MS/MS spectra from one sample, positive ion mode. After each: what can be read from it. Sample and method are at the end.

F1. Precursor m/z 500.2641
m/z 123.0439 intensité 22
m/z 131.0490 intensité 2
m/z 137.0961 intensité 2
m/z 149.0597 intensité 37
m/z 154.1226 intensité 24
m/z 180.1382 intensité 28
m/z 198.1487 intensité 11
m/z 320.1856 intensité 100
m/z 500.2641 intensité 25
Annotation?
Level 4: C28H38NO7+. Eluted at 193 s.
Peaks:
- 123.0439: C7H7O2+
- 149.0597: C9H9O2+
- 154.1226: C9H16NO+
- 180.1382: C11H18NO+
- 198.1487: C11H20NO2+
- 320.1856: C18H26NO4+
- 500.2641: precursor

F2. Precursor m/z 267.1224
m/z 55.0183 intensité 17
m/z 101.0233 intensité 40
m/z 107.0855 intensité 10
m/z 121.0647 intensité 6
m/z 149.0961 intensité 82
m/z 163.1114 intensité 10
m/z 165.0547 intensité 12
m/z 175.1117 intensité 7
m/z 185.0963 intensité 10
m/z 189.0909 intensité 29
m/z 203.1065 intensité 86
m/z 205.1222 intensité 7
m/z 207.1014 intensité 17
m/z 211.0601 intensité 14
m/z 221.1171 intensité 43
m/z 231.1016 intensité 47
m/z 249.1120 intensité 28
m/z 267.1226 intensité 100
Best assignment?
Tentative composition C14H19O5+. (p = 0.79). Eluted at 193 s.
Peaks:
- 55.0183: C3H3O+
- 101.0233: C4H5O3+
- 107.0855: C8H11+
- 121.0647: C8H9O+
- 149.0961: C10H13O+
- 163.1114: C11H15O+
- 165.0547: C9H9O3+
- 175.1117: C12H15O+ loss of C2H4O4
- 185.0963: C13H13O+ loss of CH6O4
- 189.0909: C12H13O2+ loss of C2H6O3
- 203.1065: C13H15O2+ loss of CH2O2 + H2O
- 205.1222: C13H17O2+ loss of CH2O3
- 207.1014: C12H15O3+ loss of C2H4O2
- 211.0601: C10H11O5+ loss of C4H8
- 221.1171: C13H17O3+ loss of CH2O2
- 231.1016: C14H15O3+ loss of 2 H2O
- 249.1120: C14H17O4+ loss of H2O
- 267.1226: precursor

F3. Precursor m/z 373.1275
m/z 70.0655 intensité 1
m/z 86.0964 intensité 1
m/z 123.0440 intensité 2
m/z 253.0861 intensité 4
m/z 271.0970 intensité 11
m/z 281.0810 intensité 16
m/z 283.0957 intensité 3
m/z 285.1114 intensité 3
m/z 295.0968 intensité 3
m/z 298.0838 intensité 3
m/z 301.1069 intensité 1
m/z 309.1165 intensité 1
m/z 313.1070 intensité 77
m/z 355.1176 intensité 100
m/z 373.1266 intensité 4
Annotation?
Ion formula C20H21O7+; adduct and structure open. (p = 0.98). Eluted at 193 s.
Peaks:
- 253.0861: C16H13O3+
- 271.0970: C16H15O4+
- 281.0810: C17H13O4+ loss of C3H8O3
- 313.1070: C18H17O5+ loss of C2H4O2
- 355.1176: C20H19O6+ loss of H2O
- 373.1266: precursor

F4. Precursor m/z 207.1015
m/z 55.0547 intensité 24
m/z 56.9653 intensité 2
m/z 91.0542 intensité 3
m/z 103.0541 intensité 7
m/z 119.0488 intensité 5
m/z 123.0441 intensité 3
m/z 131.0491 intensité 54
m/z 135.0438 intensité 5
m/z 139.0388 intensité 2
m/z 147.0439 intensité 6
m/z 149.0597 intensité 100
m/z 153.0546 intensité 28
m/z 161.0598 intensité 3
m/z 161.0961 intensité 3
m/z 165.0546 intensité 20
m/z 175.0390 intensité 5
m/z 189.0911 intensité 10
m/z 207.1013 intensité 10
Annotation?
Ion formula C12H15O3+; adduct and structure open. (p = 0.99). Eluted at 194 s.
Peaks:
- 55.0547: C4H7+
- 103.0541: C8H7+
- 119.0488: C8H7O+ loss of C4H8O2
- 131.0491: C9H7O+ loss of C3H8O2
- 135.0438: C8H7O2+ loss of C4H8O
- 147.0439: C9H7O2+ loss of C3H8O
- 149.0597: C9H9O2+ loss of C3H6O
- 153.0546: C8H9O3+ loss of C4H6
- 165.0546: C9H9O3+ loss of C3H6
- 189.0911: C12H13O2+ loss of H2O
- 207.1013: precursor

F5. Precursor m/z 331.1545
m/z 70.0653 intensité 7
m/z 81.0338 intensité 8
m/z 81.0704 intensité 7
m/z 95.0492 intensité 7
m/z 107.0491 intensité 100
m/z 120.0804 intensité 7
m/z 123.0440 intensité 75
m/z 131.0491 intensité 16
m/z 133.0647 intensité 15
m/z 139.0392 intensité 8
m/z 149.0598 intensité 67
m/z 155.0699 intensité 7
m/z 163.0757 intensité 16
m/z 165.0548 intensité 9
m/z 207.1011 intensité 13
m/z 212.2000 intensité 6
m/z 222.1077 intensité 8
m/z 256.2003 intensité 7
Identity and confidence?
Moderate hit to 3-Heptanone, 7-(3,4-dihydroxyphenyl)-5-hydroxy-1-(4-hydroxyphenyl)-, O=C(CCc1ccc(O)cc1)CC(O)CCc1ccc(O)c(O)c1; C19H22O5 as [M+H]+. The formula is firmer than the structure. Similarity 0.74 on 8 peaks. Eluted at 194 s.
Peaks:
- 95.0492: C6H7O+
- 107.0491: C7H7O+
- 123.0440: C7H7O2+
- 131.0491: C9H7O+
- 133.0647: C9H9O+
- 149.0598: C9H9O2+
- 163.0757: C10H11O2+
- 165.0548: C9H9O3+
- 207.1011: C12H15O3+

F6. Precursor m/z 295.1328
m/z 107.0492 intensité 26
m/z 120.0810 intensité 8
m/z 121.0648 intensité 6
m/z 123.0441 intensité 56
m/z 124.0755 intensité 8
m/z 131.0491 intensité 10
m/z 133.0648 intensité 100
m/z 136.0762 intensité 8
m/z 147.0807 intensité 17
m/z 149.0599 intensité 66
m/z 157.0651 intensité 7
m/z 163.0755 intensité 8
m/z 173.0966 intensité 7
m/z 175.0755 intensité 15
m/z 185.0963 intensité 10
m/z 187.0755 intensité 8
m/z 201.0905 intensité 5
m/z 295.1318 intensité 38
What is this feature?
Ion formula C19H19O3+; adduct and structure open. (p = 0.92). Eluted at 200 s.
Peaks:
- 107.0492: C7H7O+
- 121.0648: C8H9O+
- 123.0441: C7H7O2+
- 131.0491: C9H7O+
- 133.0648: C9H9O+
- 147.0807: C10H11O+
- 149.0599: C9H9O2+
- 157.0651: C11H9O+
- 163.0755: C10H11O2+
- 173.0966: C12H13O+
- 175.0755: C11H11O2+
- 185.0963: C13H13O+
- 187.0755: C12H11O2+
- 201.0905: C13H13O2+ loss of C6H6O
- 295.1318: precursor

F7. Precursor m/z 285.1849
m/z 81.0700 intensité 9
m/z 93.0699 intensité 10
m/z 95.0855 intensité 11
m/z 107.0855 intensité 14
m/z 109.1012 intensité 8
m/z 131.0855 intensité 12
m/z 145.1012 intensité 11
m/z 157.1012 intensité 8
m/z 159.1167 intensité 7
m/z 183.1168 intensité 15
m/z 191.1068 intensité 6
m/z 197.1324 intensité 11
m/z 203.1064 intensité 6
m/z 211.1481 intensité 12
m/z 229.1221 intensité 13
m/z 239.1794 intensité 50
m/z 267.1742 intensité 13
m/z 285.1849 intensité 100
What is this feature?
Ion formula C19H25O2+; adduct and structure open. (p = 1.00). Eluted at 201 s.
Peaks:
- 81.0700: C6H9+
- 93.0699: C7H9+
- 95.0855: C7H11+
- 107.0855: C8H11+
- 109.1012: C8H13+
- 131.0855: C10H11+
- 145.1012: C11H13+
- 157.1012: C12H13+
- 159.1167: C12H15+
- 183.1168: C14H15+
- 191.1068: C12H15O2+ loss of C7H10
- 197.1324: C15H17+ loss of C4H8O2
- 203.1064: C13H15O2+ loss of C6H10
- 211.1481: C16H19+ loss of C3H6O2
- 229.1221: C15H17O2+ loss of C4H8
- 239.1794: C18H23+ loss of CH2O2
- 267.1742: C19H23O+ loss of H2O
- 285.1849: precursor

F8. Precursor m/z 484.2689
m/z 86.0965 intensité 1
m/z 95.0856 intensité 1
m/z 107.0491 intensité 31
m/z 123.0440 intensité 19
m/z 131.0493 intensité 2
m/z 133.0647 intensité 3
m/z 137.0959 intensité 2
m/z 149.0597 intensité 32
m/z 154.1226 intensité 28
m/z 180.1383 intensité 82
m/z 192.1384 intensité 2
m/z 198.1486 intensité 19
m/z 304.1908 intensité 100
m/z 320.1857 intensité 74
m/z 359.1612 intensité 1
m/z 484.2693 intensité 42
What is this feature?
Ion formula C28H38NO6+; adduct and structure open. (p = 0.96). Eluted at 202 s.
Peaks:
- 107.0491: C7H7O+
- 123.0440: C7H7O2+
- 149.0597: C9H9O2+
- 154.1226: C9H16NO+
- 180.1383: C11H18NO+
- 198.1486: C11H20NO2+
- 304.1908: C18H26NO3+
- 320.1857: C18H26NO4+
- 484.2693: precursor

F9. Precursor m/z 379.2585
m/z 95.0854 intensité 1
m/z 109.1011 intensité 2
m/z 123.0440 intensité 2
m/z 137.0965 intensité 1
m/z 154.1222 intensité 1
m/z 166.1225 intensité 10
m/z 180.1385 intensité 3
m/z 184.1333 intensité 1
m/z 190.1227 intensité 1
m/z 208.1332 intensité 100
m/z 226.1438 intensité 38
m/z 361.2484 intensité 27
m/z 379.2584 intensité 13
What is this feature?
Tentative composition C21H35N2O4+. (p = 0.83). Eluted at 203 s.
Peaks:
- 166.1225: C10H16NO+
- 208.1332: C12H18NO2+
- 226.1438: C12H20NO3+
- 361.2484: C21H33N2O3+ loss of H2O
- 379.2584: precursor

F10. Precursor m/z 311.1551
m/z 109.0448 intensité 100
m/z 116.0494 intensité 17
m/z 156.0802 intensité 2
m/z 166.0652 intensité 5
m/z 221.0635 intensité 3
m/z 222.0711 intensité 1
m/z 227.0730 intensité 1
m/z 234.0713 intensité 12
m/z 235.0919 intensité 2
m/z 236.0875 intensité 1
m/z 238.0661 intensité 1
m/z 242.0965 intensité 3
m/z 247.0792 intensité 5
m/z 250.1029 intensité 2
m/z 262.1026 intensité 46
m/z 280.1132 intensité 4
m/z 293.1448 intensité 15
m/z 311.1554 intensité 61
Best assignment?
C19H19FN2O, [M+H]+: N-desmethyl-citalopram or an isomer (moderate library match). CNCCCC1(c2ccc(F)cc2)OCc2cc(C#N)ccc21. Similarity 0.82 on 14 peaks. Eluted at 204 s.
Peaks:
- 109.0448: C7H6F+
- 156.0802: C11H10N+
- 166.0652: C12H8N+
- 222.0711: C15H9FN+ loss of C4H11NO
- 234.0713: C16H9FN+ loss of C3H11NO
- 236.0875: C16H11FN+ loss of C3H9NO
- 238.0661: C15H9FNO+ loss of C4H11N
- 250.1029: C17H13FN+ loss of C2H7NO
- 262.1026: C18H13FN+ loss of CH7NO
- 293.1448: C19H18FN2+ loss of H2O
- 311.1554: precursor

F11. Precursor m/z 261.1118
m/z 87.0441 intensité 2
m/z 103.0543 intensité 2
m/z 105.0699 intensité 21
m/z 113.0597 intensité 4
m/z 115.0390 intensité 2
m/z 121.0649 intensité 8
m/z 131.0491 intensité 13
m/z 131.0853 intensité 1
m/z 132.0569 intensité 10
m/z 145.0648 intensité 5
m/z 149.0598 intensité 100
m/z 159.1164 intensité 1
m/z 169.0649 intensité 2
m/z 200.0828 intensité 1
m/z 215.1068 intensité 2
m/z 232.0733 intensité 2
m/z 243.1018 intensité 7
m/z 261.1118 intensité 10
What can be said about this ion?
Ion formula C15H17O4+; adduct and structure open. (p = 1.00). Eluted at 205 s.
Peaks:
- 105.0699: C8H9+
- 121.0649: C8H9O+
- 131.0491: C9H7O+
- 145.0648: C10H9O+
- 149.0598: C9H9O2+
- 243.1018: C15H15O3+ loss of H2O
- 261.1118: precursor

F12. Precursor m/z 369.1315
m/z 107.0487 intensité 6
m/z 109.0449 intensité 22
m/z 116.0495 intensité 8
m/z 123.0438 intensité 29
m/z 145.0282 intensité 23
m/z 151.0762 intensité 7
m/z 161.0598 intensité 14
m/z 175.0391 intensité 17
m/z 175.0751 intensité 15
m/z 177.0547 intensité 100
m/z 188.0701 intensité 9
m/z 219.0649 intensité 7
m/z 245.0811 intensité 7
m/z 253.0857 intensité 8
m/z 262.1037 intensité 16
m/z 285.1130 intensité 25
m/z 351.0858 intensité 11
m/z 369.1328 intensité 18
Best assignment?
Tentative: curcumin (C21H20O6, [M+H]+), COc1cc(C=CC(=O)CC(=O)C=Cc2ccc(O)c(OC)c2)ccc1O, or a close isomer. Could also be COc1cc(C=CC(=O)C=C(O)C=Cc2ccc(O)c(OC)c2)ccc1O. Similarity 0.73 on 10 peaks. Eluted at 206 s.
Peaks:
- 145.0282: C9H5O2+
- 151.0762: C9H11O2+
- 161.0598: C10H9O2+
- 175.0751: C11H11O2+
- 177.0547: C10H9O3+
- 219.0649: C12H11O4+
- 245.0811: C14H13O4+
- 253.0857: C16H13O3+
- 285.1130: C17H17O4+ loss of C4H4O2
- 369.1328: precursor

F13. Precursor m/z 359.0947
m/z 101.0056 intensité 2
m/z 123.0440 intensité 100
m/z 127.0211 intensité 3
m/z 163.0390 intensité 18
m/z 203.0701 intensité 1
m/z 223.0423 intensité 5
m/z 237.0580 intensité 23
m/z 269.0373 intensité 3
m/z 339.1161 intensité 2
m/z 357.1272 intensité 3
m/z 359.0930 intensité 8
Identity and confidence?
Level 4: C19H19O5S+. Eluted at 207 s.
Peaks:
- 123.0440: C7H7O2+
- 163.0390: C9H7O3+
- 223.0423: C11H11O3S+
- 237.0580: C12H13O3S+
- 359.0930: precursor

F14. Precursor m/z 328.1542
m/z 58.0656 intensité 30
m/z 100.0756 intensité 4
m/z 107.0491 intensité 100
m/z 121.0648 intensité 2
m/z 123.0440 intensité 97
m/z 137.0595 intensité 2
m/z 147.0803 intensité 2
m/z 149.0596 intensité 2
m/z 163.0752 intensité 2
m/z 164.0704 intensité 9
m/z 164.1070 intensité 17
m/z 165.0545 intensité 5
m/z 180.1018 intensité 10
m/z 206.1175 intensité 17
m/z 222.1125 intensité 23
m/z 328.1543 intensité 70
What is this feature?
Ion C19H22NO4+, likely [M+H]+ of C19H21NO4; structure open. (p = 0.71). Eluted at 207 s.
Peaks:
- 58.0656: C3H8N+
- 107.0491: C7H7O+
- 123.0440: C7H7O2+
- 164.0704: C9H10NO2+
- 164.1070: C10H14NO+
- 165.0545: C9H9O3+
- 180.1018: C10H14NO2+
- 206.1175: C12H16NO2+
- 222.1125: C12H16NO3+
- 328.1543: precursor

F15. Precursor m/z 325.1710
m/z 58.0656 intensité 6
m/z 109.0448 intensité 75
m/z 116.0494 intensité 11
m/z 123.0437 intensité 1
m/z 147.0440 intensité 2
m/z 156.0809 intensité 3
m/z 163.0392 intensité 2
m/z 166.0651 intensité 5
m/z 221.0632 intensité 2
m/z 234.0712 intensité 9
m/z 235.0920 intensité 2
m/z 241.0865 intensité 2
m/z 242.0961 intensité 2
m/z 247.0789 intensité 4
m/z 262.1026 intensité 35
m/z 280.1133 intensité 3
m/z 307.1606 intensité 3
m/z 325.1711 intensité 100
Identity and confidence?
Neutral formula C20H21FN2O ([M+H]+); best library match Citalopram, SMILES C(#N)c1ccc2c(c1)COC2(CCCN(C)C)c1ccc(F)cc1. Eluted at 208 s.
Peaks:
- 58.0656: C3H8N+ dimethyliminium
- 109.0448: C7H6F+ fluorobenzyl
- 116.0494: C8H6N+
- 156.0809: C11H10N+
- 166.0651: C12H8N+
- 235.0920: C17H12F+ loss of C3H10N2O
- 262.1026: C18H13FN+ loss of C2H9NO
- 280.1133: C18H15FNO+ loss of C2H7N
- 307.1606: C20H20FN2+ loss of H2O
- 325.1711: precursor

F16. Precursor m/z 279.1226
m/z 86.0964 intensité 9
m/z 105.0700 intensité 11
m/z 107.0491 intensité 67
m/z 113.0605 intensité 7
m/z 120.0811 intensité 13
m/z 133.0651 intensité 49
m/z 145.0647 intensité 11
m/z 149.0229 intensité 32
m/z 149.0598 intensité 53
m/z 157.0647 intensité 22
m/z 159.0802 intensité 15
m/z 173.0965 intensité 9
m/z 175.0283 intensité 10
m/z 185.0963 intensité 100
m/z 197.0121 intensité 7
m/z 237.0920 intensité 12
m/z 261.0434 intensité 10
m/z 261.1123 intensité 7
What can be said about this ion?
Ion C15H19O5+; neutral C15H18O5, RDBE 7; structure open. Eluted at 209 s.
Peaks:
- 105.0700: C8H9+
- 107.0491: C7H7O+
- 113.0605: C6H9O2+
- 133.0651: C9H9O+
- 145.0647: C10H9O+
- 149.0229: C8H5O3+
- 149.0598: C9H9O2+
- 157.0647: C11H9O+
- 159.0802: C11H11O+
- 173.0965: C12H13O+
- 185.0963: C13H13O+ loss of C2H6O4
- 261.1123: C15H17O4+ loss of H2O

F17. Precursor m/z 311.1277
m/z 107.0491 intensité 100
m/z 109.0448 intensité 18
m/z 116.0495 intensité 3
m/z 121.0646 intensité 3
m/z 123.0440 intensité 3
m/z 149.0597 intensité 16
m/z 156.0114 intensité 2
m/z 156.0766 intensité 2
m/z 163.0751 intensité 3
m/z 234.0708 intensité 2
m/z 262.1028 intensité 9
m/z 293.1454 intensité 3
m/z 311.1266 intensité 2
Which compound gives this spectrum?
Ion formula C19H19O4+; adduct and structure open. This ion alone may not settle the call. (p = 0.95). Eluted at 209 s.
Peaks:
- 107.0491: C7H7O+
- 149.0597: C9H9O2+
- 311.1266: precursor

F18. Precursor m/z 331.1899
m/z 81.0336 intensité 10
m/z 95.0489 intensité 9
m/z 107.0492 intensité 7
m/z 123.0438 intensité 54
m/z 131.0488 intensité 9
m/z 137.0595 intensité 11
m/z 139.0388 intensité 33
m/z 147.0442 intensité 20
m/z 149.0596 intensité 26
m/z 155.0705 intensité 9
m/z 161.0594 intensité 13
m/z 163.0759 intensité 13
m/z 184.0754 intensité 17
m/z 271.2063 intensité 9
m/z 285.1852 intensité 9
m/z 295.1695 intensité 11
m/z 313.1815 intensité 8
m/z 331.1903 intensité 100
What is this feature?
C20H27O4+ fits the precursor and fragments; [M+H]+ of C20H26O4. Structure not assigned. Eluted at 210 s.
Peaks:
- 81.0336: C5H5O+
- 95.0489: C6H7O+
- 107.0492: C7H7O+
- 123.0438: C7H7O2+
- 131.0488: C9H7O+
- 137.0595: C8H9O2+
- 139.0388: C7H7O3+
- 147.0442: C9H7O2+
- 149.0596: C9H9O2+
- 155.0705: C8H11O3+
- 161.0594: C10H9O2+
- 163.0759: C10H11O2+
- 285.1852: C19H25O2+ loss of CH2O2
- 295.1695: C20H23O2+ loss of 2 H2O
- 331.1903: precursor

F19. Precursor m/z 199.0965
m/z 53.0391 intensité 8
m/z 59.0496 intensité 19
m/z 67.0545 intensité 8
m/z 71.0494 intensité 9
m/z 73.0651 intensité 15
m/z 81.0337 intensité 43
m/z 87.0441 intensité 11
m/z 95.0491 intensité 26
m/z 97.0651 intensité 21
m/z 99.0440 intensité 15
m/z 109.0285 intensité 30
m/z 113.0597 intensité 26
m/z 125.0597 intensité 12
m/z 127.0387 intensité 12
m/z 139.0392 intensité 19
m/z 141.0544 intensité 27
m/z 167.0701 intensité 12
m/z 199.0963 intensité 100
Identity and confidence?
Ion C10H15O4+, likely [M+H]+ of C10H14O4; structure open. (p = 0.75). Eluted at 212 s.
Chance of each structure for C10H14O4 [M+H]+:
- 2-[5-(methoxymethyl)furan-2-yl]-1,3-dioxane, COCc1ccc(C2OCCCO2)o1: 12%
- none of these: 88%
Peaks:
- 53.0391: C4H5+
- 59.0496: C3H7O+
- 67.0545: C5H7+
- 71.0494: C4H7O+
- 73.0651: C4H9O+
- 81.0337: C5H5O+
- 87.0441: C4H7O2+
- 95.0491: C6H7O+
- 97.0651: C6H9O+
- 99.0440: C5H7O2+
- 109.0285: C6H5O2+ loss of C4H10O2
- 113.0597: C6H9O2+ loss of C4H6O2
- 125.0597: C7H9O2+ loss of C3H6O2
- 127.0387: C6H7O3+ loss of C4H8O
- 139.0392: C7H7O3+ loss of C3H8O
- 141.0544: C7H9O3+ loss of C3H6O
- 167.0701: C9H11O3+ loss of CH4O
- 199.0963: precursor

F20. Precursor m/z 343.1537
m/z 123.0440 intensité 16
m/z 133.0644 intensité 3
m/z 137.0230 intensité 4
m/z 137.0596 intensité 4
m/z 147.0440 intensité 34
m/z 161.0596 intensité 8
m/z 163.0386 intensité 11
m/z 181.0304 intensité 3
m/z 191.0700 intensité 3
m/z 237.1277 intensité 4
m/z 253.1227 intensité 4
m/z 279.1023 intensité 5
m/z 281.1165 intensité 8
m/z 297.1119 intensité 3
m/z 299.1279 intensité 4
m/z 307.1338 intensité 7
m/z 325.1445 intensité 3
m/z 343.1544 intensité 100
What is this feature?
Ion formula C20H23O5+; adduct and structure open. (p = 1.00). Eluted at 213 s.
Peaks:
- 123.0440: C7H7O2+
- 133.0644: C9H9O+
- 137.0230: C7H5O3+
- 137.0596: C8H9O2+
- 147.0440: C9H7O2+
- 161.0596: C10H9O2+
- 163.0386: C9H7O3+
- 191.0700: C11H11O3+
- 237.1277: C17H17O+
- 253.1227: C17H17O2+ loss of C3H6O3
- 279.1023: C18H15O3+ loss of C2H8O2
- 281.1165: C18H17O3+ loss of C2H6O2
- 297.1119: C18H17O4+ loss of C2H6O
- 299.1279: C18H19O4+ loss of C2H4O
- 307.1338: C20H19O3+ loss of 2 H2O
- 325.1445: C20H21O4+ loss of H2O
- 343.1544: precursor

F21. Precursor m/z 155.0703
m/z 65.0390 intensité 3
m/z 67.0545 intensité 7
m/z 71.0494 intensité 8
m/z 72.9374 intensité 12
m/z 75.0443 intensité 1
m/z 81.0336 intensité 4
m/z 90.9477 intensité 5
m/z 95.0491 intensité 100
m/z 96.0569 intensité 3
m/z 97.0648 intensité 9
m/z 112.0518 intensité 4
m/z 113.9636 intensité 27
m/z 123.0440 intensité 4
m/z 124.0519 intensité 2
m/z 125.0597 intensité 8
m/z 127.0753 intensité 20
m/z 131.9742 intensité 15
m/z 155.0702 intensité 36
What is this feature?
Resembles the [M+H]+ spectrum of 3,4-Dimethoxy-5-hydroxybenzaldehyde (COc1cc(C=O)cc(O)c1OC, m/z 183.0652); the precursor differs by -CO. Formula C8H10O3, [M+H]+. The link is tentative. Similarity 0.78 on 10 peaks. Eluted at 214 s.
Peaks:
- 65.0390: C5H5+ loss of C3H6O3
- 67.0545: C5H7+ loss of C3H4O3
- 95.0491: C6H7O+ loss of C2H4O2
- 123.0440: C7H7O2+ loss of CH4O
- 127.0753: C7H11O2+ loss of CO
- 155.0702: precursor

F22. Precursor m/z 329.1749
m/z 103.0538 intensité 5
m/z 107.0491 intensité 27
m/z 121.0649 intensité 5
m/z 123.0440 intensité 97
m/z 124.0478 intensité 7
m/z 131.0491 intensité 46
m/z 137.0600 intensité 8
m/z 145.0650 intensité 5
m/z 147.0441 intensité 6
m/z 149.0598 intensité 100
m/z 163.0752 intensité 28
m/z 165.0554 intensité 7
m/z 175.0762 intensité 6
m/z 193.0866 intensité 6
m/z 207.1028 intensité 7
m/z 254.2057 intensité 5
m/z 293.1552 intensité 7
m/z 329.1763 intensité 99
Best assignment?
Ion C20H25O4+, likely [M+H]+ of C20H24O4; structure open. (p = 0.92). Eluted at 214 s.
Chance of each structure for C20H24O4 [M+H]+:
- CC(CCc1ccc(O)cc1)CC(=O)CCc1ccc(O)c(O)c1: 10%
- none of these: 90%
Peaks:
- 103.0538: C8H7+
- 107.0491: C7H7O+
- 121.0649: C8H9O+
- 123.0440: C7H7O2+
- 131.0491: C9H7O+
- 137.0600: C8H9O2+
- 145.0650: C10H9O+
- 147.0441: C9H7O2+
- 149.0598: C9H9O2+
- 163.0752: C10H11O2+
- 165.0554: C9H9O3+
- 175.0762: C11H11O2+
- 193.0866: C11H13O3+
- 329.1763: precursor

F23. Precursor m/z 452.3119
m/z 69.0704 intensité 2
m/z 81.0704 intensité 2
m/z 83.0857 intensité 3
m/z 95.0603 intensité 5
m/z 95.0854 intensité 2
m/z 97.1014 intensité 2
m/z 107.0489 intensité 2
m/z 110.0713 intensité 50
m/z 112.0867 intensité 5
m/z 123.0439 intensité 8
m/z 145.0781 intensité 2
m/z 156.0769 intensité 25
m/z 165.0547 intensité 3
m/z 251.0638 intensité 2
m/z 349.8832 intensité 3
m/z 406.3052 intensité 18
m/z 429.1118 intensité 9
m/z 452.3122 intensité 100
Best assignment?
Ion C24H42N3O5+, likely [M+H]+ of C24H41N3O5; structure open. (p = 0.90). Eluted at 215 s.
Chance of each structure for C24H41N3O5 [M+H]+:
- O=C(O)CCCCCCCCCCCCCCCCC(=O)NC(Cc1cnc[nH]1)C(=O)O (in silico): 12%
- O=C(CCCCCCCC1OC1CCCCCCCCO)NC(Cc1cnc[nH]1)C(=O)O (in silico): 4%
- none of these: 84%
Peaks:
- 69.0704: C5H9+
- 81.0704: C6H9+
- 83.0857: C6H11+
- 95.0603: C5H7N2+
- 95.0854: C7H11+
- 97.1014: C7H13+
- 107.0489: C7H7O+
- 110.0713: C5H8N3+
- 112.0867: C5H10N3+
- 123.0439: C7H7O2+
- 156.0769: C6H10N3O2+
- 165.0547: C9H9O3+
- 406.3052: C23H40N3O3+ loss of CH2O2
- 452.3122: precursor

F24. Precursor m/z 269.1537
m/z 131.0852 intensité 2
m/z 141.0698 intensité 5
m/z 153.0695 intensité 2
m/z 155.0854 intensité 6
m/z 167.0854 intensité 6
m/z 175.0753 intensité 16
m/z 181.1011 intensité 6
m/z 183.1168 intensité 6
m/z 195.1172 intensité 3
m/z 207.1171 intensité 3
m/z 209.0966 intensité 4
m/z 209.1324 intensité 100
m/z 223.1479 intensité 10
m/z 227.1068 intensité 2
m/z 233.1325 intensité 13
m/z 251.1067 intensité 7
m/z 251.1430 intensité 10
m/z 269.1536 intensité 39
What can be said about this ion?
Ion formula C18H21O2+; adduct and structure open. (p = 0.98). Eluted at 217 s.
Peaks:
- 141.0698: C11H9+
- 155.0854: C12H11+
- 167.0854: C13H11+
- 175.0753: C11H11O2+ loss of C7H10
- 181.1011: C14H13+ loss of C4H8O2
- 183.1168: C14H15+ loss of C4H6O2
- 209.0966: C15H13O+ loss of C3H8O
- 209.1324: C16H17+ loss of C2H4O2
- 223.1479: C17H19+ loss of CH2O2
- 233.1325: C18H17+ loss of 2 H2O
- 251.1430: C18H19O+ loss of H2O
- 269.1536: precursor

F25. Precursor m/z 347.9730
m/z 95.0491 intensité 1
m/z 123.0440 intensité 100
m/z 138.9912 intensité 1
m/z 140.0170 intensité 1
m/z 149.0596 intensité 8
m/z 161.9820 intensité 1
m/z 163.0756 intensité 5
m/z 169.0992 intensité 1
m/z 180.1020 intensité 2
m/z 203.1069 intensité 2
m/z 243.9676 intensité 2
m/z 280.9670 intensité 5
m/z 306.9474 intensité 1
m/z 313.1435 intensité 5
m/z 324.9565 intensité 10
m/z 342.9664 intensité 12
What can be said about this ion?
Not annotated. Eluted at 217 s.

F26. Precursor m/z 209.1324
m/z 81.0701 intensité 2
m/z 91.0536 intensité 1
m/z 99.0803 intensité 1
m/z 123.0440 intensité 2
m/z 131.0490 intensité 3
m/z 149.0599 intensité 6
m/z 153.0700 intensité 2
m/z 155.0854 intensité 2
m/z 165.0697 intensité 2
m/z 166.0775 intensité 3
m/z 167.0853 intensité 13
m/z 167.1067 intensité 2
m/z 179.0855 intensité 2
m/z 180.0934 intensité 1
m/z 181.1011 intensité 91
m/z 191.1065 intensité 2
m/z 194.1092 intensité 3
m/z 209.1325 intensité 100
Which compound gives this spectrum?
Ion formula C16H17+; adduct and structure open. (p = 0.99). Eluted at 219 s.
Peaks:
- 167.0853: C13H11+ loss of C3H6
- 181.1011: C14H13+ loss of C2H4
- 209.1325: precursor

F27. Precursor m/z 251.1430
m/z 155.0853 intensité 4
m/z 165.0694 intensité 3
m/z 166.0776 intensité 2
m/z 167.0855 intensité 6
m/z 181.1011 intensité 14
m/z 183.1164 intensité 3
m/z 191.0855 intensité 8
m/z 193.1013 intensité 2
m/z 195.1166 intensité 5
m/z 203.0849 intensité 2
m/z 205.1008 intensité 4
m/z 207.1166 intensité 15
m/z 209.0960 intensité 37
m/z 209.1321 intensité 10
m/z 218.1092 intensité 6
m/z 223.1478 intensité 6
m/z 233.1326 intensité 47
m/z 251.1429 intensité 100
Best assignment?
Ion formula C18H19O+; adduct and structure open. (p = 0.99). Eluted at 219 s.
Peaks:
- 155.0853: C12H11+ loss of C6H8O
- 165.0694: C13H9+ loss of C5H10O
- 167.0855: C13H11+ loss of C5H8O
- 181.1011: C14H13+ loss of C4H6O
- 183.1164: C14H15+ loss of C4H4O
- 191.0855: C15H11+ loss of C3H8O
- 193.1013: C15H13+ loss of C3H6O
- 195.1166: C15H15+ loss of C3H4O
- 203.0849: C16H11+ loss of C2H8O
- 205.1008: C16H13+ loss of C2H6O
- 207.1166: C16H15+ loss of C2H4O
- 209.0960: C15H13O+ loss of C3H6
- 209.1321: C16H17+ loss of C2H2O
- 218.1092: C17H14+•
- 223.1478: C17H19+ loss of CO
- 233.1326: C18H17+ loss of H2O
- 251.1429: precursor

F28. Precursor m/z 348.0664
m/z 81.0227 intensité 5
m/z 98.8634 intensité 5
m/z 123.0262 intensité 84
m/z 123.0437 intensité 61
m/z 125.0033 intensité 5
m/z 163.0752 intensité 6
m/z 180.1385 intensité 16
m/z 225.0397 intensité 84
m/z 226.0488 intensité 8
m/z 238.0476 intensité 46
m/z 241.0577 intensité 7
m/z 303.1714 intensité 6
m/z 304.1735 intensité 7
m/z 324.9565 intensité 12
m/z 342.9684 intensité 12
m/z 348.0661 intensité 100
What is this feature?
No annotation. Eluted at 221 s.

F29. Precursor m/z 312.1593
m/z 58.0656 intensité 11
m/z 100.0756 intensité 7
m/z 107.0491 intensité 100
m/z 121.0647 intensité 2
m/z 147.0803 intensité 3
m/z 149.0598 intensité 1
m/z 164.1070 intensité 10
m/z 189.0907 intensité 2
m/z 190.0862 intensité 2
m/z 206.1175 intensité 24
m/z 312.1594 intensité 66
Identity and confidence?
Ion formula C19H22NO3+; adduct and structure open. (p = 0.98). Eluted at 223 s.
Peaks:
- 58.0656: C3H8N+
- 100.0756: C5H10NO+
- 107.0491: C7H7O+
- 164.1070: C10H14NO+
- 206.1175: C12H16NO2+
- 312.1594: precursor

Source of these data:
Organism: Homo sapiens
Acquired on: Q Exactive
Clinical group: rheumatoid arthritis
Treatment: Rox diet
Material: feces
Time: day 0 of diet
Title: Pilot Data - Human Rheumatoid arthritis
